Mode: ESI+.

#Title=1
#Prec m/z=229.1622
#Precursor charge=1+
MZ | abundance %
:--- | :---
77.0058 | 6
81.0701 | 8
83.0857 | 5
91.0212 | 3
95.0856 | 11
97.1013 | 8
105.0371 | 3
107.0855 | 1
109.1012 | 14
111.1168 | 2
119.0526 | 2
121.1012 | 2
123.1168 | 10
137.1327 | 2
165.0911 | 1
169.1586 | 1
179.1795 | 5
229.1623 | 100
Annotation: Likely formula C13H24OS ([M+H]+, ion C13H25OS+). Retention time: 561 s.
Assigned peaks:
  m/z 77.0058 C2H5OS+
  m/z 81.0701 C6H9+
  m/z 83.0857 C6H11+
  m/z 91.0212 C3H7OS+
  m/z 95.0856 C7H11+
  m/z 97.1013 C7H13+
  m/z 105.0371 C4H9OS+
  m/z 107.0855 C8H11+
  m/z 109.1012 C8H13+
  m/z 111.1168 C8H15+
  m/z 119.0526 C5H11OS+
  m/z 121.1012 C9H13+
  m/z 123.1168 C9H15+
  m/z 137.1327 C10H17+
  m/z 169.1586 C11H21O+
  m/z 179.1795 C13H23+
  m/z 229.1623 C13H25OS+ (precursor)

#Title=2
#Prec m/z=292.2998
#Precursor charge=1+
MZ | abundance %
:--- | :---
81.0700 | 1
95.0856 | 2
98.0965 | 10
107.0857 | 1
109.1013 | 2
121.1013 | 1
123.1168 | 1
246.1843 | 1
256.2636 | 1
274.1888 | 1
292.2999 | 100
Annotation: Ion formula C20H38N+; adduct and structure open. Retention time: 573 s.
Assigned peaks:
  m/z 81.0700 C6H9+
  m/z 95.0856 C7H11+
  m/z 98.0965 C6H12N+
  m/z 107.0857 C8H11+
  m/z 109.1013 C8H13+
  m/z 121.1013 C9H13+
  m/z 123.1168 C9H15+
  m/z 292.2999 C20H38N+ (precursor)

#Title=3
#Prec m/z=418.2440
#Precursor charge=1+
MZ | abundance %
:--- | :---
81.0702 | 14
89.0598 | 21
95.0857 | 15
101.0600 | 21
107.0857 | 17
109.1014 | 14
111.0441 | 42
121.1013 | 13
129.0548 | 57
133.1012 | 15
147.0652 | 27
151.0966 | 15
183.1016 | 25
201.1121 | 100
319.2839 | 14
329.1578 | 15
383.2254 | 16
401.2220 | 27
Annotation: Ion formula C20H36NO8+; adduct and structure open. Retention time: 555 s.
Assigned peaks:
  m/z 81.0702 C6H9+
  m/z 89.0598 C4H9O2+
  m/z 95.0857 C7H11+
  m/z 101.0600 C5H9O2+
  m/z 107.0857 C8H11+
  m/z 109.1014 C8H13+
  m/z 111.0441 C6H7O2+
  m/z 121.1013 C9H13+
  m/z 129.0548 C6H9O3+
  m/z 133.1012 C10H13+
  m/z 147.0652 C6H11O4+
  m/z 151.0966 C6H15O4+
  m/z 183.1016 C10H15O3+
  m/z 201.1121 C10H17O4+

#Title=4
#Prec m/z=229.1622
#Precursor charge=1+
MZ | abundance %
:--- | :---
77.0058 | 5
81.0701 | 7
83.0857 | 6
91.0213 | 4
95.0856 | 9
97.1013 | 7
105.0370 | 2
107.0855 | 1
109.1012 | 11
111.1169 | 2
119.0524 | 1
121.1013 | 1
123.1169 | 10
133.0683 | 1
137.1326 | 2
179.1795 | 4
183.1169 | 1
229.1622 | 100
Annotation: Likely formula C13H24OS ([M+H]+, ion C13H25OS+). Retention time: 555 s.
Assigned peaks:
  m/z 77.0058 C2H5OS+
  m/z 81.0701 C6H9+
  m/z 83.0857 C6H11+
  m/z 91.0213 C3H7OS+
  m/z 95.0856 C7H11+
  m/z 97.1013 C7H13+
  m/z 105.0370 C4H9OS+
  m/z 107.0855 C8H11+
  m/z 109.1012 C8H13+
  m/z 111.1169 C8H15+
  m/z 119.0524 C5H11OS+
  m/z 121.1013 C9H13+
  m/z 123.1169 C9H15+
  m/z 133.0683 C6H13OS+
  m/z 137.1326 C10H17+
  m/z 179.1795 C13H23+
  m/z 229.1622 C13H25OS+ (precursor)

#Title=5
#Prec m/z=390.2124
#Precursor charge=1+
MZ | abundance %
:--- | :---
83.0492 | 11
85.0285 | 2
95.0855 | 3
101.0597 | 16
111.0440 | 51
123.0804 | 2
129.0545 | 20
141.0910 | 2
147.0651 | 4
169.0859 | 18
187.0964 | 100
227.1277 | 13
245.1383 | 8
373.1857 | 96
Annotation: Ion formula C18H32NO8+; adduct and structure open. Likely class: Carboxylic acids and derivatives. Retention time: 548 s.
Assigned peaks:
  m/z 83.0492 C5H7O+
  m/z 101.0597 C5H9O2+
  m/z 111.0440 C6H7O2+
  m/z 129.0545 C6H9O3+
  m/z 147.0651 C6H11O4+
  m/z 169.0859 C9H13O3+
  m/z 187.0964 C9H15O4+
  m/z 227.1277 C12H19O4+
  m/z 245.1383 C12H21O5+
  m/z 373.1857 C18H29O8+

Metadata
Source given for the study: environmental samples
Acquired on: Q Exactive
Study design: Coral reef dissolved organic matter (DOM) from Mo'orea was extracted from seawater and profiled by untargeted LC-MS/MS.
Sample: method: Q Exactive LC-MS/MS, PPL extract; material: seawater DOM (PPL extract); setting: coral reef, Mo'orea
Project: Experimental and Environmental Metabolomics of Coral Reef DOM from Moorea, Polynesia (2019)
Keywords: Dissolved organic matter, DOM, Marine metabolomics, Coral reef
